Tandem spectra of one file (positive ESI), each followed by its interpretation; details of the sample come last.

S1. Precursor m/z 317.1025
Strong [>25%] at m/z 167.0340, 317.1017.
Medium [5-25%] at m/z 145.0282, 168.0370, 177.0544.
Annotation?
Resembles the [M+H]+ spectrum of 5-hydroxy-7-methoxy-2-phenyl-2,3-dihydrochromen-4-one (COc1cc(O)c2c(c1)OC(c1ccccc1)CC2=O, m/z 271.0965); the precursor differs by +CH2O2. (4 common, 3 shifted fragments) Likely C17H16O6, observed as [M+H]+. The link is tentative. Observed at 2.9 min.
Assigned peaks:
- m/z 167.0340 C8H7O4+
- m/z 177.0544 C10H9O3+
- m/z 317.1017 precursor

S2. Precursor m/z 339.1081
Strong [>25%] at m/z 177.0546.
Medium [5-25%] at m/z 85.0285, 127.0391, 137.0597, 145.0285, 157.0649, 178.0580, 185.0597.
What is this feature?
Ion formula C16H19O8+; adduct and structure open. Observed at 2.8 min.
Assigned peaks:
- m/z 85.0285 C4H5O2+
- m/z 127.0391 C6H7O3+
- m/z 137.0597 C8H9O2+
- m/z 145.0285 C9H5O2+
- m/z 157.0649 C11H9O+
- m/z 177.0546 C10H9O3+
- m/z 185.0597 C12H9O2+

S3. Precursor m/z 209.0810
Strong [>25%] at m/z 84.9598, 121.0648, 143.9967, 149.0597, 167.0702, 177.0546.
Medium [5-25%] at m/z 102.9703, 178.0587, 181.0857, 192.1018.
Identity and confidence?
Ion formula C11H13O4+; adduct and structure open. Observed at 2.8 min.
Assigned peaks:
- m/z 121.0648 C8H9O+ (loss of C3H4O3)
- m/z 149.0597 C9H9O2+ (loss of C2H4O2)
- m/z 167.0702 C9H11O3+ (loss of C2H2O)
- m/z 177.0546 C10H9O3+ (loss of CH4O)
- m/z 181.0857 C10H13O3+ (loss of CO)

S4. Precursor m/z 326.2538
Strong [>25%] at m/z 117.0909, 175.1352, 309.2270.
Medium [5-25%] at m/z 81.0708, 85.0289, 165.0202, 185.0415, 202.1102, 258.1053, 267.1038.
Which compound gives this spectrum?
Ion formula C15H36NO6+; adduct and structure open. Observed at 2.8 min.
Assigned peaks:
- m/z 81.0708 C6H9+
- m/z 85.0289 C4H5O2+
- m/z 117.0909 C6H13O2+
- m/z 175.1352 C12H17N+•
- m/z 309.2270 C15H33O6+ (loss of NH3)

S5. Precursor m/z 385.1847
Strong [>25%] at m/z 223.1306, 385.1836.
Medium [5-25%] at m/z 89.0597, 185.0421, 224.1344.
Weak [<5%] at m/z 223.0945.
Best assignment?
Likely formula C17H30O8 ([M+Na]+, ion C17H30NaO8+). Observed at 2.7 min.
Assigned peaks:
- m/z 89.0597 C4H9O2+
- m/z 185.0421 C6H10NaO5+
- m/z 223.0945 C10H16NaO4+
- m/z 223.1306 C11H20NaO3+
- m/z 385.1836 precursor

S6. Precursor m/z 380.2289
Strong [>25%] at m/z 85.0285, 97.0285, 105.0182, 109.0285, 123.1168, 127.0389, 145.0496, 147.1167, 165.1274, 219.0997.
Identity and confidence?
Likely formula C17H30O8 ([M+NH4]+, ion C17H34NO8+). This ion alone may not settle the call. Observed at 2.7 min.
Assigned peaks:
- m/z 85.0285 C4H5O2+
- m/z 97.0285 C5H5O2+
- m/z 105.0182 C3H5O4+
- m/z 109.0285 C6H5O2+
- m/z 123.1168 C9H15+
- m/z 127.0389 C6H7O3+
- m/z 145.0496 C6H9O4+
- m/z 147.1167 C11H15+
- m/z 165.1274 C11H17O+

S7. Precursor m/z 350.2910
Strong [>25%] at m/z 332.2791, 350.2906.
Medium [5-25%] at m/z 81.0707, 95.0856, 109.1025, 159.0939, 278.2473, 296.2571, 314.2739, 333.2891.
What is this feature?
Likely formula C18H39NO5 ([M+H]+, ion C18H40NO5+). Observed at 2.7 min.
Assigned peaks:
- m/z 81.0707 C6H9+
- m/z 95.0856 C7H11+
- m/z 278.2473 C18H32NO+ (loss of H8O4)
- m/z 296.2571 C18H34NO2+ (loss of 3 H2O)
- m/z 332.2791 C18H38NO4+ (loss of H2O)
- m/z 350.2906 precursor

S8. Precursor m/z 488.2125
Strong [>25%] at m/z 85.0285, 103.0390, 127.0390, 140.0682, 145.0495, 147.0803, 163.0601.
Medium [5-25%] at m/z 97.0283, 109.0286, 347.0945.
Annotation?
Likely formula C22H30O11 ([M+NH4]+, ion C22H34NO11+). Class: Saccharolipids. Observed at 2.7 min.
Assigned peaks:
- m/z 85.0285 C4H5O2+
- m/z 97.0283 C5H5O2+
- m/z 103.0390 C4H7O3+
- m/z 109.0286 C6H5O2+
- m/z 127.0390 C6H7O3+
- m/z 145.0495 C6H9O4+
- m/z 147.0803 C10H11O+
- m/z 163.0601 C6H11O5+
Structure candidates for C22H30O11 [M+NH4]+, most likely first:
- C=CCc1ccc(OC2OC(COC(=O)CC(C)(O)CC(=O)O)C(O)C(O)C2O)c(OC)c1 (in silico): 15%
- other: 85%

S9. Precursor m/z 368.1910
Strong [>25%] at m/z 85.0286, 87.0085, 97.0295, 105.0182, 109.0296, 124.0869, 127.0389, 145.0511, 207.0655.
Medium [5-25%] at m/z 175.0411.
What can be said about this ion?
Likely formula C15H26O9 ([M+NH4]+, ion C15H30NO9+). Observed at 2.9 min.
Assigned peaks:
- m/z 85.0286 C4H5O2+
- m/z 87.0085 C3H3O3+
- m/z 105.0182 C3H5O4+
- m/z 127.0389 C6H7O3+
Structure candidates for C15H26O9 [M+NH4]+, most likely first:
- CCCCCCOC1OC(COC(=O)CC(=O)O)C(O)C(O)C1O (in silico): 18%
- other: 82%

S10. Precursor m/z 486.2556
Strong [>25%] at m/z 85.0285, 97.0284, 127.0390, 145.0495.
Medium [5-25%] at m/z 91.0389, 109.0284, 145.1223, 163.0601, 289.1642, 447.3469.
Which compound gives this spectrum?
Likely formula C20H36O12 ([M+NH4]+, ion C20H40NO12+). Observed at 2.7 min.
Assigned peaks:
- m/z 85.0285 C4H5O2+
- m/z 91.0389 C3H7O3+
- m/z 97.0284 C5H5O2+
- m/z 109.0284 C6H5O2+
- m/z 127.0390 C6H7O3+
- m/z 145.0495 C6H9O4+
- m/z 145.1223 C8H17O2+
- m/z 163.0601 C6H11O5+
- m/z 289.1642 C14H25O6+

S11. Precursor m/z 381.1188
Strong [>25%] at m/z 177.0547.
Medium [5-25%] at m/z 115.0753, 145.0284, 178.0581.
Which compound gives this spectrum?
Ion formula C18H21O9+; adduct and structure open. Observed at 3.2 min.
Assigned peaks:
- m/z 115.0753 C6H11O2+
- m/z 145.0284 C9H5O2+
- m/z 177.0547 C10H9O3+

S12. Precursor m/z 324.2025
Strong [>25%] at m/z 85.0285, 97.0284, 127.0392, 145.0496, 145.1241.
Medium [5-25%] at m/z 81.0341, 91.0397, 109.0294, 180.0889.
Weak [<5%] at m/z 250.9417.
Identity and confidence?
Likely formula C14H26O7 ([M+NH4]+, ion C14H30NO7+). Observed at 3.1 min.
Assigned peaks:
- m/z 81.0341 C5H5O+
- m/z 85.0285 C4H5O2+
- m/z 91.0397 C3H7O3+
- m/z 97.0284 C5H5O2+
- m/z 109.0294 C6H5O2+
- m/z 127.0392 C6H7O3+
- m/z 145.0496 C6H9O4+

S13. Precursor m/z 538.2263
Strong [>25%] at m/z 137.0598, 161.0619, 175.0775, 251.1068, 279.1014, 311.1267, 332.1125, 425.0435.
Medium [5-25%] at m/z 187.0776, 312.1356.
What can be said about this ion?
Ion formula C26H36NO11+; adduct and structure open. Class: 2-arylbenzofuran flavonoids. Observed at 2.7 min.
Assigned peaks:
- m/z 137.0598 C8H9O2+
- m/z 251.1068 C17H15O2+
- m/z 279.1014 C18H15O3+
- m/z 311.1267 C19H19O4+
- m/z 312.1356 C19H20O4+•
- m/z 332.1125 C17H18NO6+

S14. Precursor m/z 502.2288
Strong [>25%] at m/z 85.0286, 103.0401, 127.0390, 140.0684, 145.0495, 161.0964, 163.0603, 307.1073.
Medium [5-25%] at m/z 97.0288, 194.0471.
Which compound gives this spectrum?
Likely formula C23H32O11 ([M+NH4]+, ion C23H36NO11+). Observed at 2.8 min.
Assigned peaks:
- m/z 85.0286 C4H5O2+
- m/z 97.0288 C5H5O2+
- m/z 127.0390 C6H7O3+
- m/z 145.0495 C6H9O4+
- m/z 161.0964 C11H13O+
- m/z 163.0603 C6H11O5+

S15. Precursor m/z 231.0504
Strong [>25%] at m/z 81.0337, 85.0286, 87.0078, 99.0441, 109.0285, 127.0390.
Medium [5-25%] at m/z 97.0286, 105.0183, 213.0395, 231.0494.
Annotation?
Ion formula C9H11O7+; adduct and structure open. Observed at 2.6 min.
Assigned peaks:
- m/z 81.0337 C5H5O+
- m/z 85.0286 C4H5O2+
- m/z 87.0078 C3H3O3+
- m/z 97.0286 C5H5O2+
- m/z 99.0441 C5H7O2+
- m/z 105.0183 C3H5O4+
- m/z 109.0285 C6H5O2+
- m/z 127.0390 C6H7O3+
- m/z 213.0395 C9H9O6+ (loss of H2O)
- m/z 231.0494 precursor
Structure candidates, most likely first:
- O=C(O)CC(=O)OCC1OC(O)C(O)C(O)C1O as [M+H-2H2O]+: 46%
- O=C1CC(=O)OC2C(O)C(O)OC(CO1)C2O as [M+H-H2O]+: 9%
- other: 45%

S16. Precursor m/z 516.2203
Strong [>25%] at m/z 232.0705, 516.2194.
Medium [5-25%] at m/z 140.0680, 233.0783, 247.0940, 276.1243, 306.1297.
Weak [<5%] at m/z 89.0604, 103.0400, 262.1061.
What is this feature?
Likely formula C25H35NO9 ([M+Na]+, ion C25H35NNaO9+). Observed at 2.8 min.
Assigned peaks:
- m/z 89.0604 C4H9O2+
- m/z 103.0400 C4H7O3+
- m/z 140.0680 C5H11NNaO2+
- m/z 232.0705 C11H13NaO4+•
- m/z 233.0783 C11H14NaO4+
- m/z 247.0940 C12H16NaO4+
- m/z 276.1243 C15H18NO4+
- m/z 306.1297 C14H21NNaO5+
- m/z 516.2194 precursor
Structure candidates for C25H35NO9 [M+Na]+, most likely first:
- COc1cc(C(NCCO)C(CO)Oc2c(OC)cc(C=CCO)cc2OC)cc(OC)c1OC: 44%
- COc1cc(C(C(CO)Oc2c(OC)cc(C=CCO)cc2OC)N(C)CCO)cc(OC)c1O (in silico): 4%
- other: 52%

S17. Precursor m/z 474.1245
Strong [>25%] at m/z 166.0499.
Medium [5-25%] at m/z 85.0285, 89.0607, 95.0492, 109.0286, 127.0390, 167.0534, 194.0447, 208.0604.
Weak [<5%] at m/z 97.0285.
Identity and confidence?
Ion formula C19H24NO13+; adduct and structure open. Class: Organooxygen compounds. Observed at 2.7 min.
Assigned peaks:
- m/z 85.0285 C4H5O2+
- m/z 89.0607 C4H9O2+
- m/z 95.0492 C6H7O+
- m/z 97.0285 C5H5O2+
- m/z 109.0286 C6H5O2+
- m/z 127.0390 C6H7O3+
- m/z 166.0499 C8H8NO3+
- m/z 194.0447 C9H8NO4+
- m/z 208.0604 C10H10NO4+

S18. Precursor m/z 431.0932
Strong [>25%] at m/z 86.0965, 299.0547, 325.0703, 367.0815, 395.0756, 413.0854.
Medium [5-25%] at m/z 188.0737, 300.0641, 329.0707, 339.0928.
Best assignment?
Formula only (level 4): ion C14H15F3N8O3P+; adduct uncertain. Observed at 2.9 min.
Assigned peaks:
- m/z 86.0965 C5H12N+
- m/z 188.0737 C6H8F2N5+
- m/z 367.0815 C12H13FN8O3P+ (loss of C2H2F2)

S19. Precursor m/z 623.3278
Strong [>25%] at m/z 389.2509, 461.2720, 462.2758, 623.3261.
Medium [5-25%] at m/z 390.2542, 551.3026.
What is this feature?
Not annotated. Observed at 3.1 min.

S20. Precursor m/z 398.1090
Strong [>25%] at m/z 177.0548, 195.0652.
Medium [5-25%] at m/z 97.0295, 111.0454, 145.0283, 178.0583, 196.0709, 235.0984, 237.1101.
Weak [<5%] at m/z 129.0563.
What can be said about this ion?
Unassigned. Observed at 2.6 min.

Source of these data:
Organism or sample type: Zea mays with Bacillus subtilis
MS platform: Q-Exactive
Study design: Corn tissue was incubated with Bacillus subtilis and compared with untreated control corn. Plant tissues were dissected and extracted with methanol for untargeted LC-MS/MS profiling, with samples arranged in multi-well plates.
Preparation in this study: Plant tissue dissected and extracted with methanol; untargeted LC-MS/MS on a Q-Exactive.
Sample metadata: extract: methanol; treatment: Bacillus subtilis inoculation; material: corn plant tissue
Data set: Corn-Bacillus Interaction V
Repository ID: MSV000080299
